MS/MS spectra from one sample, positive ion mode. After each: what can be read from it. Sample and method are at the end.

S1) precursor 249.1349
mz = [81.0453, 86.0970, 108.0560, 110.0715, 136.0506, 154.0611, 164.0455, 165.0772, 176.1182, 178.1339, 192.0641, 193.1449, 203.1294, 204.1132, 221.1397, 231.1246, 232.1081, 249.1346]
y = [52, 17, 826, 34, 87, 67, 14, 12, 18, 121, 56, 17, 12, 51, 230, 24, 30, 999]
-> C12H17N4O2+; most likely C12H16N4O2 as [M+H]+. No structure assigned. Class: Carboxylic acids and derivatives. Observed at 3.2 min.
Possible structures for C12H16N4O2 [M+H]+ (probability): JBIR-74, CCC(C)C1NC(=O)C(=Cc2cnc[nH]2)NC1=O 0.34 | CC(C)CC1NC(=O)C(=Cc2c[nH]cn2)NC1=O (in silico) 0.07 | other 0.59
Fragment ions: m/z 249.1346 C12H17N4O2+ (precursor) | m/z 204.1132 C11H14N3O+ | m/z 178.1339 C10H16N3+ | m/z 154.0611 C6H8N3O2+ | m/z 136.0506 C6H6N3O+ | m/z 110.0715 C5H8N3+ | m/z 108.0560 C5H6N3+ | m/z 81.0453 C4H5N2+

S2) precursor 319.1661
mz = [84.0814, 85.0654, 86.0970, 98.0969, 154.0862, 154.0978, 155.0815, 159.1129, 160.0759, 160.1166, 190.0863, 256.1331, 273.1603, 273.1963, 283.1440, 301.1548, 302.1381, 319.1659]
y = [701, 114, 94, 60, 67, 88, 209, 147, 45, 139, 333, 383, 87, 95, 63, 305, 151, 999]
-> C17H23N2O4+; most likely C17H22N2O4 as [M+H]+. No structure assigned. Observed at 3.2 min.
Fragment ions: m/z 319.1659 C17H23N2O4+ (precursor) | m/z 302.1381 C17H20NO4+ | m/z 301.1548 C17H21N2O3+ | m/z 283.1440 C17H19N2O2+ | m/z 273.1603 C16H21N2O2+ | m/z 256.1331 C16H18NO2+ | m/z 190.0863 C11H12NO2+ | m/z 160.0759 C10H10NO+ | m/z 159.1129 C7H15N2O2+ | m/z 155.0815 C7H11N2O2+ | m/z 154.0862 C8H12NO2+ | m/z 98.0969 C6H12N+ | m/z 86.0970 C5H12N+ | m/z 85.0654 C5H9O+ | m/z 84.0814 C5H10N+

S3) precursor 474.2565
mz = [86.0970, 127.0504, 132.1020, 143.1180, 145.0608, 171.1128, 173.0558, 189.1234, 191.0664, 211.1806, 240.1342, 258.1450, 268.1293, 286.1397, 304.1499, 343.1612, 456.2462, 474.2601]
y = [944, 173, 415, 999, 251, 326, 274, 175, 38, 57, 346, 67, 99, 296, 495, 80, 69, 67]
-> C20H36N5O8+; most likely C20H35N5O8 as [M+H]+. No structure assigned. Observed at 3.1 min.
Fragment ions: m/z 474.2601 C20H36N5O8+ (precursor) | m/z 456.2462 C20H34N5O7+ | m/z 343.1612 C14H23N4O6+ | m/z 304.1499 C12H22N3O6+ | m/z 286.1397 C12H20N3O5+ | m/z 268.1293 C12H18N3O4+ | m/z 258.1450 C11H20N3O4+ | m/z 240.1342 C11H18N3O3+ | m/z 211.1806 C12H23N2O+ | m/z 189.1234 C8H17N2O3+ | m/z 173.0558 C6H9N2O4+ | m/z 171.1128 C8H15N2O2+ | m/z 145.0608 C5H9N2O3+ | m/z 143.1180 C7H15N2O+ | m/z 132.1020 C6H14NO2+ | m/z 127.0504 C5H7N2O2+ | m/z 86.0970 C5H12N+

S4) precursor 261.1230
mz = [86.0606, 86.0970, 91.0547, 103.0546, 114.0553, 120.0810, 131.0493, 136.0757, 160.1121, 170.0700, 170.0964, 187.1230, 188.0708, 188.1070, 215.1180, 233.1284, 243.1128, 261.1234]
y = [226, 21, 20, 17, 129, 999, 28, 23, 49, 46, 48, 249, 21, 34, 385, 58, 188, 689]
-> [M+H]+ of C14H16N2O3. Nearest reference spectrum cyclo(-L-Phe-D-6-Hyp), O=C1C(Cc2ccccc2)NC(=O)C2(O)CCCN12; the fit is partial, so an isomer is as likely. The isomer cyclo(Phe-4-Hyp) (O=C1NC(Cc2ccccc2)C(=O)N2CC(O)CC12) fits about as well. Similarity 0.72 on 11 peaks. Observed at 3.4 min.
Fragment ions: m/z 261.1234 C14H17N2O3+ (precursor) | m/z 215.1180 C13H15N2O+ | m/z 188.1070 C12H14NO+ | m/z 187.1230 C12H15N2+ | m/z 170.0964 C12H12N+ | m/z 160.1121 C11H14N+ | m/z 131.0493 C9H7O+ | m/z 120.0810 C8H10N+ | m/z 114.0553 C5H8NO2+ | m/z 103.0546 C8H7+ | m/z 91.0547 C7H7+ | m/z 86.0606 C4H8NO+

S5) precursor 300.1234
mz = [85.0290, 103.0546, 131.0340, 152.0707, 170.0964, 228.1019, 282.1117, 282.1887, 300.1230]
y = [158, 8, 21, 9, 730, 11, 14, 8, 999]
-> Ion formula C17H18NO4+; adduct and structure open. Observed at 3.3 min.
Possible structures for C17H17NO4 [M+H]+ (probability): 2-(N-phenylanilino)pentanedioic acid, O=C(O)CCC(C(=O)O)N(c1ccccc1)c1ccccc1 0.10 | other 0.90
Fragment ions: m/z 300.1230 C17H18NO4+ (precursor) | m/z 170.0964 C12H12N+ | m/z 85.0290 C4H5O2+

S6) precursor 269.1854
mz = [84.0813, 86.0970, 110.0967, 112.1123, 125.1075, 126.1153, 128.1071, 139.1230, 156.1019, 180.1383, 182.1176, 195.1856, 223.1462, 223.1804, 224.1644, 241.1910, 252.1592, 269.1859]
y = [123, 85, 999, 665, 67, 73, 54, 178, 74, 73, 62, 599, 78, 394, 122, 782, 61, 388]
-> Ion formula C14H25N2O3+; adduct and structure open. Class: Carboxylic acids and derivatives. Observed at 3.3 min.
Fragment ions: m/z 269.1859 C14H25N2O3+ (precursor) | m/z 252.1592 C14H22NO3+ | m/z 241.1910 C13H25N2O2+ | m/z 224.1644 C13H22NO2+ | m/z 223.1804 C13H23N2O+ | m/z 195.1856 C12H23N2+ | m/z 182.1176 C10H16NO2+ | m/z 180.1383 C11H18NO+ | m/z 156.1019 C8H14NO2+ | m/z 139.1230 C8H15N2+ | m/z 128.1071 C7H14NO+ | m/z 125.1075 C7H13N2+ | m/z 112.1123 C7H14N+ | m/z 110.0967 C7H12N+ | m/z 86.0970 C5H12N+ | m/z 84.0813 C5H10N+

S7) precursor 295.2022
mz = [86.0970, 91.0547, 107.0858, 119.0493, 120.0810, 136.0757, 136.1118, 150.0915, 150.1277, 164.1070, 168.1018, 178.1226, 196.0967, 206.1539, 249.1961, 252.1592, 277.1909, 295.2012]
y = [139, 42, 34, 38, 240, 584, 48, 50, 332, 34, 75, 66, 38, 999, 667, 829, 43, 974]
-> Ion formula C16H27N2O3+; adduct and structure open. Observed at 3.4 min.
Fragment ions: m/z 295.2012 C16H27N2O3+ (precursor) | m/z 277.1909 C16H25N2O2+ | m/z 252.1592 C14H22NO3+ | m/z 249.1961 C15H25N2O+ | m/z 206.1539 C13H20NO+ | m/z 178.1226 C11H16NO+ | m/z 168.1018 C9H14NO2+ | m/z 150.1277 C10H16N+ | m/z 150.0915 C9H12NO+ | m/z 136.1118 C9H14N+ | m/z 136.0757 C8H10NO+ | m/z 120.0810 C8H10N+ | m/z 91.0547 C7H7+ | m/z 86.0970 C5H12N+

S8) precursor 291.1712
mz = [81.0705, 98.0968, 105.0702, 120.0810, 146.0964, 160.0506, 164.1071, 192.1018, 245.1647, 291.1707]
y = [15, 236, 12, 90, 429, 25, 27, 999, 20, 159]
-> C16H23N2O3+; most likely C16H22N2O3 as [M+H]+. No structure assigned. Observed at 3.5 min.
Fragment ions: m/z 291.1707 C16H23N2O3+ (precursor) | m/z 192.1018 C11H14NO2+ | m/z 146.0964 C10H12N+ | m/z 120.0810 C8H10N+ | m/z 98.0968 C6H12N+

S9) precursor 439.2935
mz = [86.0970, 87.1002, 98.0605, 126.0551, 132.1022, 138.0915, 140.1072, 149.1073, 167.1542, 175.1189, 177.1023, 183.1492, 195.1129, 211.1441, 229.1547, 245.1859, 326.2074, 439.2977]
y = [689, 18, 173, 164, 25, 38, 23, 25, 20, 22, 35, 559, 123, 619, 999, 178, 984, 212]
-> C22H39N4O5+; most likely C22H38N4O5 as [M+H]+. No structure assigned. Observed at 3.3 min.
Possible structures for C22H38N4O5 [M+H]+ (probability): CC(C)CC(N)C(=O)N1CCCC1C(=O)N1CCCC1C(=O)NC(CC(C)C)C(=O)O 0.12 | CCC(C)C(NC(=O)C1CCCN1C(=O)C1CCCN1C(=O)C(N)CC(C)C)C(=O)O (in silico) 0.07 | CCC(C)C(N)C(=O)N1CCCC1C(=O)N1CCCC1C(=O)NC(C(=O)O)C(C)CC (in silico) 0.04 | other 0.77
Fragment ions: m/z 326.2074 C16H28N3O4+ | m/z 245.1859 C12H25N2O3+ | m/z 229.1547 C11H21N2O3+ | m/z 211.1441 C11H19N2O2+ | m/z 195.1129 C10H15N2O2+ | m/z 183.1492 C10H19N2O+ | m/z 126.0551 C6H8NO2+ | m/z 98.0605 C5H8NO+ | m/z 86.0970 C5H12N+

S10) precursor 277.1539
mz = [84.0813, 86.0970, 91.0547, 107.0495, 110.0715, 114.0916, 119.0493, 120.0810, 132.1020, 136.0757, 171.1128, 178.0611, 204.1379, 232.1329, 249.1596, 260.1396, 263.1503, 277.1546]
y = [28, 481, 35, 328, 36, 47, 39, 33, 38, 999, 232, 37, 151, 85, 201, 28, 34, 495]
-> Neutral formula C15H20N2O3 ([M+H]+); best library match Cyclo(Tyr-Leu), SMILES CC(C)CC1NC(=O)C(Cc2ccc(O)cc2)NC1=O. Isomers are not excluded. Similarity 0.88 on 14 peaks. Observed at 3.5 min.
Fragment ions: m/z 277.1546 C15H21N2O3+ (precursor) | m/z 249.1596 C14H21N2O2+ | m/z 232.1329 C14H18NO2+ | m/z 204.1379 C13H18NO+ | m/z 171.1128 C8H15N2O2+ | m/z 136.0757 C8H10NO+ | m/z 119.0493 C8H7O+ | m/z 114.0916 C6H12NO+ | m/z 107.0495 C7H7O+ | m/z 91.0547 C7H7+ | m/z 86.0970 C5H12N+ | m/z 84.0813 C5H10N+

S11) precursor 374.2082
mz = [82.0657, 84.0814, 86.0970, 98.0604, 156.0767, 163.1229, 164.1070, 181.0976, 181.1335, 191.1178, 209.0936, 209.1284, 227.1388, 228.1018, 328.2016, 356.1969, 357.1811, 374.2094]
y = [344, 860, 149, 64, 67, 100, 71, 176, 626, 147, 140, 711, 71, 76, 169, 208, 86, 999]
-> C20H28N3O4+; most likely C20H27N3O4 as [M+H]+. No structure assigned. Observed at 3.3 min.
Possible structures for C20H27N3O4 [M+H]+ (probability): C#CCCC(=O)NCCCCC(N)C(=O)NC(Cc1ccccc1)C(=O)O (in silico) 0.15 | O=C(NC(Cc1ccccc1)C(=O)O)C1CCN(C(=O)C2CCCN2)CC1 0.03 | other 0.82
Fragment ions: m/z 374.2094 C20H28N3O4+ (precursor) | m/z 357.1811 C20H25N2O4+ | m/z 356.1969 C20H26N3O3+ | m/z 328.2016 C19H26N3O2+ | m/z 228.1018 C14H14NO2+ | m/z 227.1388 C11H19N2O3+ | m/z 209.1284 C11H17N2O2+ | m/z 191.1178 C11H15N2O+ | m/z 181.1335 C10H17N2O+ | m/z 181.0976 C9H13N2O2+ | m/z 164.1070 C10H14NO+ | m/z 163.1229 C10H15N2+ | m/z 156.0767 C6H10N3O2+ | m/z 98.0604 C5H8NO+ | m/z 86.0970 C5H12N+ | m/z 84.0814 C5H10N+ | m/z 82.0657 C5H8N+

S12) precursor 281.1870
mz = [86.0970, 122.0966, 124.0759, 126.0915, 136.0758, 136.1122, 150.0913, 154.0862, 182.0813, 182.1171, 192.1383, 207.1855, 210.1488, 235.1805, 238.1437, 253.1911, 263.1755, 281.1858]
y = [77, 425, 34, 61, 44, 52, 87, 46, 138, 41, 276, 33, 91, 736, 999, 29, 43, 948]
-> C15H25N2O3+; most likely C15H24N2O3 as [M+H]+. No structure assigned. Observed at 3.5 min.
Fragment ions: m/z 281.1858 C15H25N2O3+ (precursor) | m/z 263.1755 C15H23N2O2+ | m/z 238.1437 C13H20NO3+ | m/z 235.1805 C14H23N2O+ | m/z 210.1488 C12H20NO2+ | m/z 192.1383 C12H18NO+ | m/z 182.1171 C10H16NO2+ | m/z 182.0813 C9H12NO3+ | m/z 154.0862 C8H12NO2+ | m/z 150.0913 C9H12NO+ | m/z 136.1122 C9H14N+ | m/z 136.0758 C8H10NO+ | m/z 126.0915 C7H12NO+ | m/z 122.0966 C8H12N+ | m/z 86.0970 C5H12N+

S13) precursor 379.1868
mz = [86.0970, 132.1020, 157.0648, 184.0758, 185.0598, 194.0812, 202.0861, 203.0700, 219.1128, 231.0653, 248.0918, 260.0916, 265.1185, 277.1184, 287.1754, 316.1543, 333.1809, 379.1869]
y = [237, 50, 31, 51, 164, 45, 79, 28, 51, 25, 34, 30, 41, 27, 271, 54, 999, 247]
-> C19H27N2O6+; most likely C19H26N2O6 as [M+H]+. No structure assigned. Observed at 3.5 min.
Fragment ions: m/z 379.1869 C19H27N2O6+ (precursor) | m/z 333.1809 C18H25N2O4+ | m/z 316.1543 C18H22NO4+ | m/z 287.1754 C17H23N2O2+ | m/z 265.1185 C13H17N2O4+ | m/z 219.1128 C12H15N2O2+ | m/z 202.0861 C12H12NO2+ | m/z 194.0812 C10H12NO3+ | m/z 185.0598 C12H9O2+ | m/z 184.0758 C12H10NO+ | m/z 132.1020 C6H14NO2+ | m/z 86.0970 C5H12N+

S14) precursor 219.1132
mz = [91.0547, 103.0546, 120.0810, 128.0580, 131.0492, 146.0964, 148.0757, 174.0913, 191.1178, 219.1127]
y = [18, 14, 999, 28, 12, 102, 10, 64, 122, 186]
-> Ion formula C12H15N2O2+; adduct and structure open. Class: Carboxylic acids and derivatives. Observed at 3.2 min.
Possible structures for C12H14N2O2 [M+H]+ (probability): Cyclo(L-Phe-Ala), CC1NC(=O)C(Cc2ccccc2)NC1=O 0.28 | other 0.72
Fragment ions: m/z 219.1127 C12H15N2O2+ (precursor) | m/z 191.1178 C11H15N2O+ | m/z 174.0913 C11H12NO+ | m/z 146.0964 C10H12N+ | m/z 120.0810 C8H10N+

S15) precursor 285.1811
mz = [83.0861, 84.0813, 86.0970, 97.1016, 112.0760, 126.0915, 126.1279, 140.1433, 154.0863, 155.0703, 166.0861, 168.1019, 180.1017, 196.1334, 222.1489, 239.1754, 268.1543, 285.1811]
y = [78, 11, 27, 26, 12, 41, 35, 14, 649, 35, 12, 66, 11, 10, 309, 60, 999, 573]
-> Ion formula C14H25N2O4+; adduct and structure open. Class: Carboxylic acids and derivatives. Observed at 3.2 min.
Fragment ions: m/z 285.1811 C14H25N2O4+ (precursor) | m/z 268.1543 C14H22NO4+ | m/z 239.1754 C13H23N2O2+ | m/z 222.1489 C13H20NO2+ | m/z 168.1019 C9H14NO2+ | m/z 154.0863 C8H12NO2+ | m/z 126.0915 C7H12NO+ | m/z 83.0861 C6H11+

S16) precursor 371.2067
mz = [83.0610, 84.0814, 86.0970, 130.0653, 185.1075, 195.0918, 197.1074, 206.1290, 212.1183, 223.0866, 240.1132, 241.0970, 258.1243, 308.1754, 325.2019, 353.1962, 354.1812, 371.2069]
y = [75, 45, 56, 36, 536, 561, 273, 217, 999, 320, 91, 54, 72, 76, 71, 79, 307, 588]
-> C20H27N4O3+; most likely C20H26N4O3 as [M+H]+. No structure assigned. Class: Carboxylic acids and derivatives. Observed at 3.3 min.
Fragment ions: m/z 371.2069 C20H27N4O3+ (precursor) | m/z 354.1812 C20H24N3O3+ | m/z 353.1962 C20H25N4O2+ | m/z 325.2019 C19H25N4O+ | m/z 308.1754 C19H22N3O+ | m/z 258.1243 C14H16N3O2+ | m/z 241.0970 C14H13N2O2+ | m/z 240.1132 C14H14N3O+ | m/z 223.0866 C14H11N2O+ | m/z 212.1183 C13H14N3+ | m/z 206.1290 C11H16N3O+ | m/z 197.1074 C13H13N2+ | m/z 195.0918 C13H11N2+ | m/z 185.1075 C12H13N2+ | m/z 86.0970 C5H12N+ | m/z 84.0814 C5H10N+ | m/z 83.0610 C4H7N2+

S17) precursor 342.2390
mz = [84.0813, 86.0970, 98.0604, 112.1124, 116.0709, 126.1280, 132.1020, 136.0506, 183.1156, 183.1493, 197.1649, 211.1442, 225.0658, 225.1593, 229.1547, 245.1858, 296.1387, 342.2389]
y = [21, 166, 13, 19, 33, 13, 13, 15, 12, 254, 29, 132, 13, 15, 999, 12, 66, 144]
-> Neutral formula C17H31N3O4 ([M+H]+); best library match diprotin A, SMILES CCC(C)C(N)C(=O)N1CCCC1C(=O)NC(C(=O)O)C(C)CC. Isomers are not excluded. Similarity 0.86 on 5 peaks. Observed at 3.4 min.
Fragment ions: m/z 342.2389 C17H32N3O4+ (precursor) | m/z 229.1547 C11H21N2O3+ | m/z 211.1442 C11H19N2O2+ | m/z 183.1493 C10H19N2O+ | m/z 132.1020 C6H14NO2+ | m/z 98.0604 C5H8NO+ | m/z 86.0970 C5H12N+

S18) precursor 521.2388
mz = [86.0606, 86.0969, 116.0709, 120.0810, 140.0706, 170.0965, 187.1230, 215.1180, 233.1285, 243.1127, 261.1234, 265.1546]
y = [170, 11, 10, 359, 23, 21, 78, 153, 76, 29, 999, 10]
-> Ion formula C28H33N4O6+; adduct and structure open. Observed at 3.2 min.
Fragment ions: m/z 261.1234 C14H17N2O3+ | m/z 233.1285 C13H17N2O2+ | m/z 215.1180 C13H15N2O+ | m/z 187.1230 C12H15N2+ | m/z 120.0810 C8H10N+ | m/z 86.0606 C4H8NO+

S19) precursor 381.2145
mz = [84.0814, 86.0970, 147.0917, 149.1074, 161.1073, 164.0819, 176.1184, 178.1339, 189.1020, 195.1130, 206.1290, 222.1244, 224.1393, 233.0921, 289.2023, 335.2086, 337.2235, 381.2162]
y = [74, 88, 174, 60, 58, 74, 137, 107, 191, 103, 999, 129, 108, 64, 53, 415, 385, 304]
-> C18H29N4O5+; most likely C18H28N4O5 as [M+H]+. No structure assigned. Class: Carboxylic acids and derivatives. Observed at 3.1 min.
Fragment ions: m/z 381.2162 C18H29N4O5+ (precursor) | m/z 337.2235 C17H29N4O3+ | m/z 335.2086 C17H27N4O3+ | m/z 233.0921 C12H13N2O3+ | m/z 224.1393 C11H18N3O2+ | m/z 222.1244 C11H16N3O2+ | m/z 206.1290 C11H16N3O+ | m/z 195.1130 C10H15N2O2+ | m/z 189.1020 C11H13N2O+ | m/z 178.1339 C10H16N3+ | m/z 176.1184 C10H14N3+ | m/z 164.0819 C8H10N3O+ | m/z 161.1073 C10H13N2+ | m/z 149.1074 C9H13N2+ | m/z 147.0917 C9H11N2+ | m/z 86.0970 C5H12N+ | m/z 84.0814 C5H10N+

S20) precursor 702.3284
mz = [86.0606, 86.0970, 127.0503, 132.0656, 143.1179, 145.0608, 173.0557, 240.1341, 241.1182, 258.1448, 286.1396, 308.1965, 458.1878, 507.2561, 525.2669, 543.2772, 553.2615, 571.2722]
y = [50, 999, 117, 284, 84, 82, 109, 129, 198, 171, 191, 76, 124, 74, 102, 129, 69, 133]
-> C29H48N7O13+; most likely C29H47N7O13 as [M+H]+. No structure assigned. Class: Carboxylic acids and derivatives. Observed at 3.4 min.
Fragment ions: m/z 308.1965 C16H26N3O3+ | m/z 286.1396 C12H20N3O5+ | m/z 258.1448 C11H20N3O4+ | m/z 241.1182 C11H17N2O4+ | m/z 240.1341 C11H18N3O3+ | m/z 173.0557 C6H9N2O4+ | m/z 145.0608 C5H9N2O3+ | m/z 143.1179 C7H15N2O+ | m/z 132.0656 C5H10NO3+ | m/z 127.0503 C5H7N2O2+ | m/z 86.0970 C5H12N+ | m/z 86.0606 C4H8NO+

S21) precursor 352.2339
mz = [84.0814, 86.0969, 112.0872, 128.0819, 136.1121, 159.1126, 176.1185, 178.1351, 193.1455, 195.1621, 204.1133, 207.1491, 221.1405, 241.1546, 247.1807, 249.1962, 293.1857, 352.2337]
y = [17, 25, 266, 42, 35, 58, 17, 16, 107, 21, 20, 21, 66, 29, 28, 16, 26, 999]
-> Ion formula C17H30N5O3+; adduct and structure open. Class: Carboxylic acids and derivatives. Observed at 3.4 min.
Fragment ions: m/z 352.2337 C17H30N5O3+ (precursor) | m/z 293.1857 C16H25N2O3+ | m/z 249.1962 C15H25N2O+ | m/z 247.1807 C15H23N2O+ | m/z 241.1546 C12H21N2O3+ | m/z 207.1491 C12H19N2O+ | m/z 204.1133 C11H14N3O+ | m/z 193.1455 C10H17N4+ | m/z 176.1185 C10H14N3+ | m/z 159.1126 C7H15N2O2+ | m/z 136.1121 C9H14N+ | m/z 128.0819 C5H10N3O+ | m/z 112.0872 C5H10N3+ | m/z 86.0969 C5H12N+ | m/z 84.0814 C5H10N+

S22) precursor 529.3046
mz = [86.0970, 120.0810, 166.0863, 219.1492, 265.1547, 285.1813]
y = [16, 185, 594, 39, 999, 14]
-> Ion formula C28H41N4O6+; adduct and structure open. Observed at 3.2 min.
Fragment ions: m/z 265.1547 C14H21N2O3+ | m/z 166.0863 C9H12NO2+ | m/z 120.0810 C8H10N+

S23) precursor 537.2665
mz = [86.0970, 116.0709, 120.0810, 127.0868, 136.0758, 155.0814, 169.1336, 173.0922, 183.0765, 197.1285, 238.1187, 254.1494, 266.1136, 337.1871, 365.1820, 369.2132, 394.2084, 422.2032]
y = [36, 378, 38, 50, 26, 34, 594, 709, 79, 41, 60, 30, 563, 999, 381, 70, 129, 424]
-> C24H37N6O8+; most likely C24H36N6O8 as [M+H]+. No structure assigned. Class: Polypeptides. Observed at 3.1 min.
Possible structures for C24H36N6O8 [M+H]+ (probability): CC(C)C(NC(=O)C1CCCN1C(=O)CNC(=O)C1CCC(=O)N1)C(=O)NCC(=O)N1CCCC1C(=O)O (in silico) 0.15 | other 0.85
Fragment ions: m/z 422.2032 C19H28N5O6+ | m/z 394.2084 C18H28N5O5+ | m/z 369.2132 C17H29N4O5+ | m/z 365.1820 C17H25N4O5+ | m/z 266.1136 C12H16N3O4+ | m/z 238.1187 C11H16N3O3+ | m/z 197.1285 C10H17N2O2+ | m/z 183.0765 C8H11N2O3+ | m/z 173.0922 C7H13N2O3+ | m/z 169.1336 C9H17N2O+ | m/z 127.0868 C6H11N2O+ | m/z 116.0709 C5H10NO2+

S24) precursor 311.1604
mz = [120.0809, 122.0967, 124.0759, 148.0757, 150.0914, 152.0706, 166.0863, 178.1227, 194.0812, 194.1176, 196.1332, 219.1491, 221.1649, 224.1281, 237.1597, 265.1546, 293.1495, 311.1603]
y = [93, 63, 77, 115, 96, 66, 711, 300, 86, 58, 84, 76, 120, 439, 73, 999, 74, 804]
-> Ion formula C15H23N2O5+; adduct and structure open. Class: Carboxylic acids and derivatives. Observed at 3.5 min.
Fragment ions: m/z 311.1603 C15H23N2O5+ (precursor) | m/z 293.1495 C15H21N2O4+ | m/z 265.1546 C14H21N2O3+ | m/z 237.1597 C13H21N2O2+ | m/z 224.1281 C12H18NO3+ | m/z 221.1649 C13H21N2O+ | m/z 219.1491 C13H19N2O+ | m/z 196.1332 C11H18NO2+ | m/z 194.1176 C11H16NO2+ | m/z 194.0812 C10H12NO3+ | m/z 178.1227 C11H16NO+ | m/z 166.0863 C9H12NO2+ | m/z 152.0706 C8H10NO2+ | m/z 150.0914 C9H12NO+ | m/z 148.0757 C9H10NO+ | m/z 124.0759 C7H10NO+ | m/z 122.0967 C8H12N+ | m/z 120.0809 C8H10N+

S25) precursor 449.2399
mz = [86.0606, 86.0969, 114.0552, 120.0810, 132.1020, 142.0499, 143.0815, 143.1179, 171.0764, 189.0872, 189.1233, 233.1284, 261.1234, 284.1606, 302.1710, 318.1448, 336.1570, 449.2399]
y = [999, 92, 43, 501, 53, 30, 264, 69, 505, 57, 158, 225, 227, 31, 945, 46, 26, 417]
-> C22H33N4O6+; most likely C22H32N4O6 as [M+H]+. No structure assigned. Observed at 3.4 min.
Fragment ions: m/z 449.2399 C22H33N4O6+ (precursor) | m/z 318.1448 C16H20N3O4+ | m/z 302.1710 C13H24N3O5+ | m/z 261.1234 C14H17N2O3+ | m/z 233.1284 C13H17N2O2+ | m/z 189.1233 C8H17N2O3+ | m/z 189.0872 C7H13N2O4+ | m/z 171.0764 C7H11N2O3+ | m/z 143.1179 C7H15N2O+ | m/z 143.0815 C6H11N2O2+ | m/z 132.1020 C6H14NO2+ | m/z 120.0810 C8H10N+ | m/z 114.0552 C5H8NO2+ | m/z 86.0969 C5H12N+ | m/z 86.0606 C4H8NO+

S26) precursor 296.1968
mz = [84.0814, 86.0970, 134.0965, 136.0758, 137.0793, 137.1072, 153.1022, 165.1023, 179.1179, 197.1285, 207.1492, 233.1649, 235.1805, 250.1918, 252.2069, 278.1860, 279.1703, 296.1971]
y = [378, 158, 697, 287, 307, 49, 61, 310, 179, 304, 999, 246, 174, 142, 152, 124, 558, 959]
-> C15H26N3O3+; most likely C15H25N3O3 as [M+H]+. No structure assigned. Class: Carboxylic acids and derivatives. Observed at 3.2 min.
Fragment ions: m/z 296.1971 C15H26N3O3+ (precursor) | m/z 279.1703 C15H23N2O3+ | m/z 278.1860 C15H24N3O2+ | m/z 252.2069 C14H26N3O+ | m/z 250.1918 C14H24N3O+ | m/z 235.1805 C14H23N2O+ | m/z 233.1649 C14H21N2O+ | m/z 207.1492 C12H19N2O+ | m/z 197.1285 C10H17N2O2+ | m/z 179.1179 C10H15N2O+ | m/z 165.1023 C9H13N2O+ | m/z 153.1022 C8H13N2O+ | m/z 137.1072 C8H13N2+ | m/z 136.0758 C8H10NO+ | m/z 134.0965 C9H12N+ | m/z 86.0970 C5H12N+ | m/z 84.0814 C5H10N+

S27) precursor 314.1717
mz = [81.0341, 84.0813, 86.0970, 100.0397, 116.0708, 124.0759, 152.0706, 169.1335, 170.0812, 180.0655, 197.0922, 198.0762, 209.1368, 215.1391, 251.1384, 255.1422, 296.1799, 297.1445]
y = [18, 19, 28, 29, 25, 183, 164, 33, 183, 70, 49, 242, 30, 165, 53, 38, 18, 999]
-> C14H24N3O5+; most likely C14H23N3O5 as [M+H]+. No structure assigned. Class: Carboxylic acids and derivatives. Observed at 3.1 min.
Possible structures for C14H23N3O5 [M+H]+ (probability): CC(C)C(NC(=O)C1CCCN1C(=O)CCC(N)=O)C(=O)O (in silico) 0.16 | other 0.84
Fragment ions: m/z 297.1445 C14H21N2O5+ | m/z 251.1384 C13H19N2O3+ | m/z 215.1391 C10H19N2O3+ | m/z 198.0762 C9H12NO4+ | m/z 197.0922 C9H13N2O3+ | m/z 180.0655 C9H10NO3+ | m/z 170.0812 C8H12NO3+ | m/z 152.0706 C8H10NO2+ | m/z 124.0759 C7H10NO+

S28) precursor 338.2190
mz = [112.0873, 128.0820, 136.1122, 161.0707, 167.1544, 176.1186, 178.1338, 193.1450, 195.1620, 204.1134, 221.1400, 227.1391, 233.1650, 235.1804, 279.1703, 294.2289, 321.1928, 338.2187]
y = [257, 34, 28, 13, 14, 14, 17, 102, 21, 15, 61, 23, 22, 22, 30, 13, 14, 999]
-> C16H28N5O3+; most likely C16H27N5O3 as [M+H]+. No structure assigned. Observed at 3.1 min.
Possible structures for C16H27N5O3 [M+H]+ (probability): CC(C)C(NC(=O)C1CCCC(C2=CCN(C(=N)N)C2)N1)C(=O)O (in silico) 0.10 | other 0.90
Fragment ions: m/z 338.2187 C16H28N5O3+ (precursor) | m/z 321.1928 C16H25N4O3+ | m/z 294.2289 C15H28N5O+ | m/z 279.1703 C15H23N2O3+ | m/z 235.1804 C14H23N2O+ | m/z 233.1650 C14H21N2O+ | m/z 227.1391 C11H19N2O3+ | m/z 204.1134 C11H14N3O+ | m/z 193.1450 C10H17N4+ | m/z 178.1338 C10H16N3+ | m/z 176.1186 C10H14N3+ | m/z 167.1544 C10H19N2+ | m/z 161.0707 C9H9N2O+ | m/z 136.1122 C9H14N+ | m/z 128.0820 C5H10N3O+ | m/z 112.0873 C5H10N3+

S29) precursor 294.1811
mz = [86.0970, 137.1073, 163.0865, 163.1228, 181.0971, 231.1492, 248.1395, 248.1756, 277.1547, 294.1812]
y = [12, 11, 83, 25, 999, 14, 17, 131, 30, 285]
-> Ion formula C15H24N3O3+; adduct and structure open. Class: Carboxylic acids and derivatives. Observed at 3.2 min.
Fragment ions: m/z 294.1812 C15H24N3O3+ (precursor) | m/z 248.1756 C14H22N3O+ | m/z 181.0971 C9H13N2O2+ | m/z 163.0865 C9H11N2O+

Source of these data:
Species: Alteromonas
MS platform: Q Exactive
This injection: extract: PPL SPE, not acidified; medium: iron-supplemented medium; genotype: wild type
Study: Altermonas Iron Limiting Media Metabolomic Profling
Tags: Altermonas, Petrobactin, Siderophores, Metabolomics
